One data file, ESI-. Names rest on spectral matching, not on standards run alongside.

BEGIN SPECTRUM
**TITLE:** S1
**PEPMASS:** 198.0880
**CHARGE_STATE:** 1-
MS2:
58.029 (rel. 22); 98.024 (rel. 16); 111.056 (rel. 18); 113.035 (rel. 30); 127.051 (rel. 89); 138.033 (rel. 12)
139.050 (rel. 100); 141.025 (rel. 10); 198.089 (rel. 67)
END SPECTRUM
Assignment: Ion formula C8H12N3O3-; adduct and structure open. Likely class: Carboxylic acids and derivatives. Observed at 105 s. Collision energy 57.
Fragment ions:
58.029 = C2H4NO-
98.024 = C4H4NO2-
111.056 = C5H7N2O-
113.035 = C4H5N2O2-
127.051 = C5H7N2O2-
139.050 = C6H7N2O2-
198.089 = C8H12N3O3- (precursor)

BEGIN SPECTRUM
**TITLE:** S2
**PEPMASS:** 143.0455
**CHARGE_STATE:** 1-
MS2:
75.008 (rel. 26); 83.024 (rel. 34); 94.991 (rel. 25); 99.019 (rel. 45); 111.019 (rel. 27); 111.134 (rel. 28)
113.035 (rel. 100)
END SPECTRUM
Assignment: Ion formula C5H7N2O3-; adduct and structure open. Observed at 109 s. Collision energy 57.
Fragment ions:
75.008 = C2H3O3-
83.024 = C3H3N2O-
99.019 = C3H3N2O2-
111.019 = C4H3N2O2-
113.035 = C4H5N2O2-

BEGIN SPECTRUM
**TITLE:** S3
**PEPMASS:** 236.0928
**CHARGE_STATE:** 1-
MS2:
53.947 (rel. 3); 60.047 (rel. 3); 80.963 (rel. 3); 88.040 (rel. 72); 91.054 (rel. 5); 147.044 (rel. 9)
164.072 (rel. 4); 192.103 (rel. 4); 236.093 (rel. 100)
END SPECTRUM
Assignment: [M-H]- of N-lactoyl-phenylalanine (C12H15NO4); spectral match. c1cccc(CC(NC(=O)C(C)O)C(=O)O)c1. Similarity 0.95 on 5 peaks. Observed at 48 s. Collision energy 57.
Fragment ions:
88.040 = C3H6NO2-
91.054 = C7H7-
147.044 = C9H7O2-
164.072 = C9H10NO2-
192.103 = C11H14NO2-
236.093 = C12H14NO4- (precursor)

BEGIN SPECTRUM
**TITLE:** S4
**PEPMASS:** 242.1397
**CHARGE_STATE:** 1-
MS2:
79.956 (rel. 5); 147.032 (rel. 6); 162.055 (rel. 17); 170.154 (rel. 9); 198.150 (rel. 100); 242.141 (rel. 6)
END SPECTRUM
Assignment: Ion formula probably C12H20NO4-. Observed at 25 s. Collision energy 57.
Fragment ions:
162.055 = C9H8NO2-
170.154 = C10H20NO-
198.150 = C11H20NO2-
242.141 = C12H20NO4- (precursor)

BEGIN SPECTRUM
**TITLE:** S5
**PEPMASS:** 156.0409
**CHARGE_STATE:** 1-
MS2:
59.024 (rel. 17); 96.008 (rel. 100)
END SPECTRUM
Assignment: Ion C5H6N3O3-, likely [M-H]- of C5H7N3O3; structure open. Observed at 85 s. Collision energy 57.
Fragment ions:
96.008 = C4H2NO2-

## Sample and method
Instrument: Thermo Q Exactive HF hybrid Orbitrap
Preparation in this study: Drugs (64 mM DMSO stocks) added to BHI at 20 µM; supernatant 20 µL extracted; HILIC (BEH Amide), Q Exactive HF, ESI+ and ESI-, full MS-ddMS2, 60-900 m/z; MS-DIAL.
Material: bacterial growth medium
Run type: medium control
Medium: Brain Heart Infusion
Dose: 20 µM
This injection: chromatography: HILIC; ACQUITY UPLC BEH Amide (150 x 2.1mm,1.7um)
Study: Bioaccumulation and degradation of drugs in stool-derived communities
